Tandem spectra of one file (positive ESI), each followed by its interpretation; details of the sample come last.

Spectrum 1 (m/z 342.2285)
> 95.085 / 169 [C7H11+]
> 99.044 / 46 [C5H7O2+]
> 111.080 / 129 [C7H11O+]
> 121.101 / 124
> 123.080 / 68
> 125.096 / 127
> 135.080 / 49
> 139.075 / 118 [C8H11O2+]
> 139.112 / 211 [C9H15O+]
> 141.091 / 42 [C8H13O2+]
> 149.096 / 102 [C10H13O+]
> 153.091 / 80 [C9H13O2+]
> 163.112 / 63 [C11H15O+]
> 167.107 / 284 [C10H15O2+]
> 177.091 / 73 [C11H13O2+]
> 181.122 / 135 [C11H17O2+]
> 189.127 / 77
> 191.106 / 62
> 195.101 / 451 [C11H15O3+]
> 207.137 / 59 [C13H19O2+]
> 209.117 / 309 [C12H17O3+]
> 213.112 / 54 [C11H17O4+]
> 231.139 / 84 [C15H19O2+]
> 247.168 / 48 [C16H23O2+ loss of C2H9NO3]
> 249.148 / 390 [C15H21O3+ loss of C3H11NO2]
> 265.180 / 74 [C16H25O3+ loss of C2H7NO2]
> 267.159 / 999 [C15H23O4+ loss of C3H9NO]
> 289.180 / 140 [C18H25O3+ loss of 2 H2O + NH3]
> 307.192 / 105 [C18H27O4+ loss of H2O + NH3]
> 325.200 / 192 [C18H29O5+ loss of NH3]
> 342.228 / 132 [C18H32NO5+ (precursor)]
Assignment: Ion C18H32NO5+, likely [M+NH4]+ of C18H28O5; structure open. (p = 0.92). Observed at 4.4 min.

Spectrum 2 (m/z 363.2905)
> 81.070 / 386 [C6H9+]
> 93.070 / 733 [C7H9+]
> 95.086 / 755 [C7H11+]
> 99.044 / 999 [C5H7O2+]
> 105.070 / 321 [C8H9+]
> 107.085 / 649 [C8H11+]
> 109.065 / 320 [C7H9O+]
> 109.101 / 632 [C8H13+]
> 119.085 / 361 [C9H11+]
> 121.101 / 460
> 123.080 / 301
> 123.117 / 258 [C9H15+]
> 125.096 / 247
> 127.112 / 204 [C8H15O+]
> 133.101 / 652 [C10H13+]
> 135.081 / 190
> 135.117 / 480 [C10H15+]
> 137.096 / 182 [C9H13O+]
> 141.091 / 460 [C8H13O2+]
> 145.101 / 316 [C11H13+]
> 147.117 / 494 [C11H15+]
> 149.096 / 185 [C10H13O+]
> 149.132 / 812 [C11H17+]
> 151.112 / 338 [C10H15O+]
> 153.091 / 271 [C9H13O2+]
> 159.117 / 400 [C12H15+]
> 161.132 / 279 [C12H17+]
> 173.132 / 237 [C13H17+]
> 175.148 / 205 [C13H19+]
> 187.148 / 236 [C14H19+]
> 201.163 / 362 [C15H21+]
> 217.195 / 279 [C16H25+]
> 241.195 / 257
> 259.206 / 235 [C18H27O+]
> 327.267 / 179 [C23H35O+ loss of 2 H2O]
> 345.277 / 211 [C23H37O2+ loss of H2O]
Assignment: Best ion formula, uncertain: C23H39O3+. (p = 0.77). Observed at 4.5 min.

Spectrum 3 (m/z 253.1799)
> 79.054 / 258 [C6H7+]
> 81.070 / 387 [C6H9+]
> 85.065 / 930 [C5H9O+]
> 91.054 / 236 [C7H7+]
> 93.070 / 479 [C7H9+]
> 95.085 / 657 [C7H11+]
> 105.070 / 450 [C8H9+]
> 107.085 / 999 [C8H11+]
> 109.065 / 290 [C7H9O+]
> 109.101 / 360 [C8H13+]
> 111.080 / 250 [C7H11O+]
> 111.117 / 209 [C8H15+]
> 113.060 / 363 [C6H9O2+]
> 119.086 / 650 [C9H11+]
> 121.101 / 448
> 123.081 / 215
> 125.096 / 213
> 133.101 / 568 [C10H13+]
> 135.117 / 380 [C10H15+]
> 147.117 / 256 [C11H15+]
> 149.096 / 200 [C10H13O+]
> 149.133 / 202 [C11H17+]
> 157.101 / 331 [C12H13+ loss of C3H12O3]
> 159.117 / 669 [C12H15+ loss of C3H10O3]
> 161.096 / 207
> 161.132 / 261 [C12H17+ loss of C3H8O3]
> 167.107 / 187 [C10H15O2+ loss of C5H10O]
> 173.132 / 237 [C13H17+ loss of C2H8O3]
> 175.148 / 411 [C13H19+ loss of C2H6O3]
> 179.106 / 210 [C11H15O2+ loss of C4H10O]
> 189.163 / 229 [C14H21+ loss of CH2O2 + H2O]
> 199.148 / 508 [C15H19+ loss of 3 H2O]
> 209.154 / 273 [C13H21O2+ loss of C2H4O]
> 217.159 / 386 [C15H21O+ loss of 2 H2O]
> 235.169 / 515 [C15H23O2+ loss of H2O]
> 253.179 / 569 [C15H25O3+ (precursor)]
Assignment: Ion C15H25O3+, likely [M+H]+ of C15H24O3; structure open. (p = 0.87). Observed at 4.7 min.

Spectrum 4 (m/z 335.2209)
> 81.070 / 147 [C6H9+]
> 85.065 / 106 [C5H9O+]
> 93.070 / 110 [C7H9+]
> 95.086 / 136 [C7H11+]
> 99.044 / 112 [C5H7O2+]
> 105.070 / 93 [C8H9+]
> 107.086 / 132 [C8H11+]
> 109.064 / 95 [C7H9O+]
> 109.101 / 77 [C8H13+]
> 111.080 / 67 [C7H11O+]
> 119.085 / 109 [C9H11+]
> 121.065 / 98 [C8H9O+]
> 121.101 / 91
> 123.080 / 116
> 125.096 / 132
> 127.112 / 51 [C8H15O+]
> 131.085 / 66 [C10H11+]
> 133.101 / 148 [C10H13+]
> 135.080 / 87
> 145.101 / 83 [C11H13+]
> 147.117 / 101 [C11H15+]
> 149.096 / 116 [C10H13O+]
> 151.112 / 194 [C10H15O+]
> 153.091 / 73 [C9H13O2+]
> 157.101 / 63 [C12H13+]
> 159.117 / 70 [C12H15+]
> 161.096 / 66 [C11H13O+]
> 163.112 / 72 [C11H15O+]
> 165.091 / 67 [C10H13O2+]
> 165.127 / 59 [C11H17O+]
> 171.118 / 63 [C13H15+]
> 189.127 / 52 [C13H17O+]
> 207.138 / 62 [C13H19O2+]
> 299.200 / 72 [C20H27O2+ loss of 2 H2O]
> 317.210 / 135 [C20H29O3+ loss of H2O]
> 335.220 / 999 [C20H31O4+ (precursor)]
Assignment: Ion formula C20H31O4+; adduct and structure open. (p = 1.00). Observed at 4.4 min.

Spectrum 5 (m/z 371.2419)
> 79.054 / 281 [C6H7+]
> 81.070 / 217 [C6H9+]
> 83.049 / 53 [C5H7O+]
> 83.086 / 218 [C6H11+]
> 85.065 / 51 [C5H9O+]
> 91.054 / 82 [C7H7+]
> 93.070 / 68 [C7H9+]
> 95.049 / 43 [C6H7O+]
> 95.085 / 195 [C7H11+]
> 97.101 / 466 [C7H13+]
> 99.044 / 44 [C5H7O2+]
> 99.081 / 47 [C6H11O+]
> 105.070 / 76 [C8H9+]
> 107.085 / 239 [C8H11+]
> 109.065 / 62 [C7H9O+]
> 109.101 / 999 [C8H13+]
> 111.080 / 85 [C7H11O+]
> 119.086 / 130 [C9H11+]
> 125.096 / 446
> 135.080 / 54
> 137.096 / 72 [C9H13O+]
> 143.106 / 47 [C8H15O2+]
> 145.101 / 42 [C11H13+]
> 147.117 / 40 [C11H15+]
> 155.106 / 123 [C9H15O2+]
> 161.096 / 42 [C11H13O+]
> 165.128 / 40 [C11H17O+]
> 173.117 / 264 [C9H17O3+]
> 199.132 / 96 [C11H19O3+]
> 229.143 / 97 [C12H21O4+]
> 279.196 / 93 [C17H27O3+ loss of C3H8O3]
> 371.242 / 377 [C20H35O6+ (precursor)]
Assignment: Ion formula C20H35O6+; adduct and structure open. This ion alone may not settle the call. (p = 0.96). Observed at 4.4 min.

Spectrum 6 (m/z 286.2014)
> 99.080 / 87 [C6H11O+]
> 116.107 / 123 [C6H14NO+]
> 128.107 / 999 [C7H14NO+]
> 142.123 / 55 [C8H16NO+]
> 153.091 / 137 [C9H13O2+]
> 170.117 / 203 [C9H16NO2+]
> 188.128 / 776 [C9H18NO3+ loss of C6H10O]
> 268.191 / 121 [C15H26NO3+ loss of H2O]
Assignment: Ion formula C15H28NO4+; adduct and structure open. Class: Fatty Acyls. (p = 0.99). Observed at 4.7 min.

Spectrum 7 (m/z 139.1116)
> 79.054 / 447 [C6H7+ loss of C3H8O]
> 81.070 / 133 [C6H9+ loss of C3H6O]
> 83.049 / 902 [C5H7O+ loss of C4H8]
> 83.086 / 102 [C6H11+ loss of C3H4O]
> 91.054 / 105 [C7H7+ loss of C2H8O]
> 93.070 / 642 [C7H9+ loss of C2H6O]
> 95.049 / 290 [C6H7O+ loss of C3H8]
> 95.085 / 228 [C7H11+ loss of C2H4O]
> 97.065 / 999 [C6H9O+ loss of C3H6]
> 97.991 / 75
> 103.054 / 55
> 111.080 / 187 [C7H11O+ loss of C2H4]
> 113.964 / 71
> 116.002 / 57
> 121.065 / 213
> 121.101 / 169
> 139.112 / 999 [C9H15O+ (precursor)]
Assignment: Ion formula C9H15O+; adduct and structure open. (p = 1.00). Observed at 4.5 min.

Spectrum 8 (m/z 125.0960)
> 79.054 / 146 [C6H7+ loss of C2H6O]
> 81.070 / 233 [C6H9+ loss of C2H4O]
> 83.049 / 94 [C5H7O+ loss of C3H6]
> 83.086 / 42 [C6H11+ loss of C2H2O]
> 91.054 / 27 [C7H7+ loss of CH6O]
> 95.085 / 12 [C7H11+ loss of CH2O]
> 97.065 / 29 [C6H9O+ loss of C2H4]
> 97.101 / 203 [C7H13+ loss of CO]
> 105.070 / 20
> 107.086 / 170 [C8H11+ loss of H2O]
> 109.065 / 16 [C7H9O+ loss of CH4]
> 125.096 / 999
Assignment: Ion formula C8H13O+; adduct and structure open. (p = 1.00). Observed at 4.3 min.

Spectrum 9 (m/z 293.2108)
> 81.070 / 416 [C6H9+]
> 91.054 / 251 [C7H7+]
> 93.070 / 569 [C7H9+]
> 95.049 / 383 [C6H7O+]
> 95.085 / 599 [C7H11+]
> 97.065 / 247 [C6H9O+]
> 99.044 / 430 [C5H7O2+]
> 99.080 / 220 [C6H11O+]
> 105.070 / 347 [C8H9+]
> 107.085 / 556 [C8H11+]
> 109.065 / 379 [C7H9O+]
> 109.101 / 327 [C8H13+]
> 111.080 / 254 [C7H11O+]
> 119.085 / 495 [C9H11+]
> 121.101 / 346
> 123.042 / 308
> 123.080 / 467
> 125.096 / 317
> 127.112 / 296 [C8H15O+]
> 131.085 / 255 [C10H11+]
> 133.101 / 347 [C10H13+]
> 135.080 / 211
> 137.096 / 372 [C9H13O+]
> 139.075 / 237 [C8H11O2+]
> 145.101 / 275 [C11H13+]
> 147.117 / 500 [C11H15+]
> 149.096 / 500 [C10H13O+]
> 151.112 / 519 [C10H15O+]
> 153.091 / 219 [C9H13O2+]
> 159.117 / 242 [C12H15+]
> 163.111 / 297 [C11H15O+]
> 165.127 / 275 [C11H17O+]
> 257.190 / 210 [C18H25O+ loss of 2 H2O]
> 275.164 / 247
> 275.200 / 546 [C18H27O2+ loss of H2O]
> 293.210 / 999 [C18H29O3+ (precursor)]
Assignment: Ion formula C18H29O3+; adduct and structure open. Class: Fatty Acyls. (p = 1.00). Observed at 4.3 min.

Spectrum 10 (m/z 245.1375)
> 79.054 / 119 [C6H7+]
> 81.070 / 99 [C6H9+]
> 83.086 / 268 [C6H11+]
> 93.070 / 59 [C7H9+]
> 97.101 / 918 [C7H13+]
> 107.086 / 237 [C8H11+]
> 109.101 / 46 [C8H13+]
> 125.096 / 999
> 135.080 / 106
> 143.107 / 66
> 153.091 / 68 [C9H13O2+ loss of C3H8O3]
> 171.102 / 138 [C9H15O3+ loss of C3H6O2]
> 189.112 / 726 [C9H17O4+ loss of C3H4O]
> 227.127 / 49
> 245.138 / 624 [C12H21O5+ (precursor)]
Assignment: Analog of Diethyl 2-methyl-3-oxosuccinate (CCOC(=O)C(=O)C(C)C(=O)OCC); mass difference +42.0470, +C3H6. 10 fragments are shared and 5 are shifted. Formula C12H20O5, [M+H]+. The scaffold is a hypothesis. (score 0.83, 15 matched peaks). Observed at 4.3 min.

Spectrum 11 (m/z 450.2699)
> 79.054 / 47 [C6H7+]
> 81.070 / 50 [C6H9+]
> 83.086 / 93 [C6H11+]
> 97.101 / 435 [C7H13+]
> 107.086 / 150 [C8H11+]
> 125.096 / 841
> 135.080 / 75
> 143.107 / 45 [C8H15O2+]
> 153.091 / 67 [C9H13O2+]
> 171.102 / 192 [C9H15O3+]
> 189.112 / 763 [C9H17O4+]
> 227.128 / 927 [C12H19O4+]
> 245.138 / 999 [C12H21O5+]
> 397.221 / 185 [C21H33O7+ loss of 2 H2O + NH3]
> 415.232 / 391 [C21H35O8+ loss of H2O + NH3]
Assignment: Best ion formula, uncertain: C21H40NO9+. Observed at 4.3 min.

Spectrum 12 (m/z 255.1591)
> 79.054 / 153 [C6H7+]
> 81.033 / 221 [C5H5O+]
> 81.070 / 240 [C6H9+]
> 83.049 / 161 [C5H7O+]
> 83.086 / 184 [C6H11+]
> 85.028 / 454 [C4H5O2+]
> 91.054 / 204 [C7H7+]
> 93.070 / 151 [C7H9+]
> 95.049 / 150 [C6H7O+]
> 95.085 / 145 [C7H11+]
> 97.065 / 91 [C6H9O+]
> 97.101 / 91 [C7H13+]
> 99.080 / 96 [C6H11O+]
> 105.070 / 166 [C8H9+]
> 107.086 / 213 [C8H11+]
> 109.065 / 171 [C7H9O+]
> 109.101 / 120 [C8H13+]
> 111.044 / 224 [C6H7O2+]
> 111.080 / 225 [C7H11O+]
> 119.085 / 166 [C9H11+]
> 121.101 / 173
> 131.086 / 106 [C10H11+]
> 135.117 / 164 [C10H15+]
> 147.117 / 121 [C11H15+]
> 153.128 / 162 [C10H17O+]
> 157.101 / 165 [C12H13+ loss of C2H10O4]
> 163.112 / 318 [C11H15O+ loss of C3H8O3]
> 169.087 / 104 [C9H13O3+ loss of C5H10O]
> 181.122 / 156 [C11H17O2+ loss of C3H6O2]
> 191.106 / 105 [C12H15O2+ loss of C2H8O2]
> 193.122 / 272 [C12H17O2+ loss of C2H6O2]
> 195.138 / 101 [C12H19O2+ loss of C2H4O2]
> 209.116 / 109 [C12H17O3+ loss of C2H6O]
> 227.127 / 105 [C12H19O4+ loss of C2H4]
> 237.148 / 145 [C14H21O3+ loss of H2O]
> 255.158 / 999 [C14H23O4+ (precursor)]
Assignment: Ion formula C14H23O4+; adduct and structure open. (p = 0.98). Observed at 4.5 min.

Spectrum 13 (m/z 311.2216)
> 79.054 / 163 [C6H7+]
> 81.070 / 257 [C6H9+]
> 83.049 / 132 [C5H7O+]
> 83.086 / 169 [C6H11+]
> 91.054 / 126 [C7H7+]
> 93.070 / 275 [C7H9+]
> 95.049 / 243 [C6H7O+]
> 95.086 / 279 [C7H11+]
> 97.065 / 99 [C6H9O+]
> 97.101 / 190 [C7H13+]
> 99.080 / 315 [C6H11O+]
> 105.070 / 122 [C8H9+]
> 107.085 / 219 [C8H11+]
> 109.101 / 452 [C8H13+]
> 111.080 / 111 [C7H11O+]
> 119.085 / 164 [C9H11+]
> 121.101 / 133
> 123.080 / 181
> 125.096 / 261
> 131.085 / 117 [C10H11+]
> 133.101 / 170 [C10H13+]
> 137.096 / 122 [C9H13O+]
> 139.112 / 475 [C9H15O+]
> 149.096 / 104 [C10H13O+]
> 151.112 / 355 [C10H15O+]
> 155.107 / 123 [C9H15O2+]
> 159.117 / 105 [C12H15+]
> 161.096 / 124 [C11H13O+]
> 163.112 / 174 [C11H15O+]
> 173.117 / 125 [C9H17O3+]
> 177.127 / 204 [C12H17O+]
> 179.106 / 99 [C11H15O2+]
> 183.101 / 98 [C10H15O3+]
> 275.200 / 297 [C18H27O2+ loss of 2 H2O]
> 293.211 / 999 [C18H29O3+ loss of H2O]
> 311.222 / 176 [C18H31O4+ (precursor)]
Assignment: Ion formula C18H31O4+; adduct and structure open. Class: Fatty Acyls. (p = 1.00). Observed at 4.5 min.

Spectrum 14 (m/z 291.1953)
> 79.054 / 228 [C6H7+]
> 81.070 / 300 [C6H9+]
> 83.085 / 113 [C6H11+]
> 91.054 / 133 [C7H7+]
> 93.070 / 246 [C7H9+]
> 95.049 / 164 [C6H7O+]
> 95.085 / 209 [C7H11+]
> 97.101 / 131 [C7H13+]
> 105.070 / 198 [C8H9+]
> 107.049 / 105 [C7H7O+]
> 107.085 / 275 [C8H11+]
> 109.065 / 158 [C7H9O+]
> 117.070 / 202 [C9H9+]
> 119.085 / 429 [C9H11+]
> 121.065 / 213 [C8H9O+]
> 121.101 / 157
> 123.081 / 117
> 125.096 / 146
> 131.085 / 232 [C10H11+]
> 133.101 / 168 [C10H13+]
> 135.080 / 270
> 143.085 / 126 [C11H11+]
> 145.101 / 416 [C11H13+]
> 147.080 / 340 [C10H11O+]
> 147.117 / 111 [C11H15+]
> 149.096 / 140 [C10H13O+]
> 157.101 / 189 [C12H13+]
> 159.117 / 116 [C12H15+]
> 161.096 / 207 [C11H13O+]
> 163.112 / 230 [C11H15O+]
> 165.091 / 102
> 193.122 / 116
> 233.153 / 214
> 249.148 / 150
> 273.185 / 570 [C18H25O2+ loss of H2O]
> 291.195 / 999 [C18H27O3+ (precursor)]
Assignment: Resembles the [M+H-2H2O]+ spectrum of FA 18:2;O3 (m/z 293.2111); the precursor differs by -H2. 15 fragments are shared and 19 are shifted. That gives C18H27O3+. The link is tentative. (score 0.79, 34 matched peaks). Observed at 4.6 min.

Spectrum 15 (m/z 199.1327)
> 79.054 / 321 [C6H7+]
> 81.070 / 141 [C6H9+]
> 83.049 / 63 [C5H7O+]
> 83.086 / 377 [C6H11+]
> 91.054 / 64 [C7H7+]
> 93.070 / 329 [C7H9+]
> 97.101 / 999 [C7H13+]
> 105.070 / 42 [C8H9+ loss of C3H10O3]
> 107.085 / 637 [C8H11+ loss of C3H8O3]
> 109.065 / 44 [C7H9O+ loss of C4H10O2]
> 109.101 / 46 [C8H13+ loss of C3H6O3]
> 111.080 / 59 [C7H11O+ loss of C4H8O2]
> 117.070 / 99 [C9H9+ loss of C2H10O3]
> 125.096 / 677
> 135.080 / 269
> 143.085 / 73
> 153.091 / 168 [C9H13O2+ loss of C2H6O]
> 157.101 / 143
> 158.154 / 62
> 171.102 / 70 [C9H15O3+ loss of C2H4]
> 171.117 / 50
> 199.132 / 66 [C11H19O3+ (precursor)]
Assignment: Ion formula C11H19O3+; adduct and structure open. (p = 1.00). Observed at 4.3 min.
Candidates for C11H20O4 [M+H-H2O]+, with the chance of each: azelaic acid monoethyl ester, CCOC(=O)CCCCCCCC(=O)O, p=0.30; other, p=0.70

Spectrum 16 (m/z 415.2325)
> 79.054 / 96 [C6H7+]
> 81.070 / 98 [C6H9+]
> 83.086 / 298 [C6H11+]
> 93.070 / 61 [C7H9+]
> 97.101 / 938 [C7H13+]
> 107.086 / 251 [C8H11+]
> 111.080 / 55 [C7H11O+]
> 125.096 / 999
> 135.080 / 105
> 143.107 / 44 [C8H15O2+]
> 153.091 / 72 [C9H13O2+]
> 171.101 / 108 [C9H15O3+]
> 189.112 / 481 [C9H17O4+]
> 227.128 / 289 [C12H19O4+]
> 397.222 / 75 [C21H33O7+ loss of H2O]
> 415.234 / 353 [C21H35O8+ (precursor)]
Assignment: Ion formula C21H35O8+; adduct and structure open. (p = 0.94). Observed at 4.4 min.

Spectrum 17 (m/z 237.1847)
> 81.070 / 329 [C6H9+]
> 91.054 / 80 [C7H7+]
> 93.070 / 275 [C7H9+]
> 95.049 / 84 [C6H7O+]
> 95.085 / 230 [C7H11+]
> 97.065 / 107 [C6H9O+]
> 99.080 / 175 [C6H11O+]
> 105.070 / 221 [C8H9+]
> 107.086 / 327 [C8H11+]
> 109.065 / 365 [C7H9O+]
> 109.101 / 257 [C8H13+]
> 119.085 / 93 [C9H11+]
> 121.101 / 175
> 123.080 / 141
> 123.117 / 184 [C9H15+]
> 125.096 / 169
> 127.075 / 106 [C7H11O2+]
> 127.112 / 622 [C8H15O+]
> 131.086 / 89
> 133.101 / 506 [C10H13+]
> 135.080 / 112
> 135.116 / 79 [C10H15+]
> 139.112 / 76 [C9H15O+ loss of C6H10O]
> 143.107 / 92 [C8H15O2+ loss of C7H10]
> 145.101 / 305
> 149.096 / 77 [C10H13O+ loss of C5H12O]
> 151.112 / 999 [C10H15O+ loss of C5H10O]
> 155.107 / 151 [C9H15O2+ loss of C6H10]
> 159.117 / 114 [C12H15+ loss of C3H10O2]
> 161.132 / 92 [C12H17+ loss of C3H8O2]
> 163.075 / 85
> 191.143 / 92 [C13H19O+ loss of C2H6O]
> 201.164 / 106 [C15H21+ loss of 2 H2O]
> 219.138 / 85
> 219.174 / 86 [C15H23O+ loss of H2O]
> 237.185 / 310 [C15H25O2+ (precursor)]
Assignment: Ion formula C15H25O2+; adduct and structure open. (p = 1.00). Observed at 4.7 min.

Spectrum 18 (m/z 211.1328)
> 79.054 / 189 [C6H7+]
> 81.034 / 172 [C5H5O+]
> 81.070 / 271 [C6H9+]
> 83.049 / 197 [C5H7O+]
> 85.065 / 550 [C5H9O+]
> 91.054 / 180 [C7H7+]
> 93.070 / 349 [C7H9+]
> 95.049 / 239 [C6H7O+]
> 95.086 / 292 [C7H11+]
> 99.044 / 999 [C5H7O2+]
> 101.060 / 172 [C5H9O2+]
> 105.070 / 568 [C8H9+]
> 107.085 / 916 [C8H11+]
> 109.065 / 312 [C7H9O+]
> 109.101 / 189 [C8H13+]
> 111.080 / 143 [C7H11O+]
> 113.060 / 828 [C6H9O2+ loss of C6H10O]
> 119.085 / 416 [C9H11+ loss of C3H8O3]
> 121.101 / 172
> 123.080 / 225
> 123.117 / 154 [C9H15+ loss of C3H4O3]
> 125.096 / 180
> 133.101 / 772 [C10H13+ loss of C2H6O3]
> 135.080 / 179
> 135.117 / 476 [C10H15+ loss of C2H4O3]
> 137.096 / 149 [C9H13O+ loss of C3H6O2]
> 141.091 / 128 [C8H13O2+ loss of C4H6O]
> 147.117 / 274 [C11H15+ loss of CH2O2 + H2O]
> 151.112 / 300 [C10H15O+ loss of C2H4O2]
> 153.091 / 510 [C9H13O2+ loss of C3H6O]
> 157.101 / 153 [C12H13+ loss of 3 H2O]
> 175.111 / 372 [C12H15O+ loss of 2 H2O]
> 175.148 / 486
> 193.122 / 486 [C12H17O2+ loss of H2O]
> 193.159 / 146
> 211.131 / 356 [C12H19O3+ (precursor)]
Assignment: Ion formula C12H19O3+; adduct and structure open. (p = 1.00). Observed at 4.6 min.

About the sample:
Study organism: Homo sapiens
Acquired on: Q Exactive
Extract: ethanol
Setting: house
Material: surface swab
Study: Homechem LCMS data
Repository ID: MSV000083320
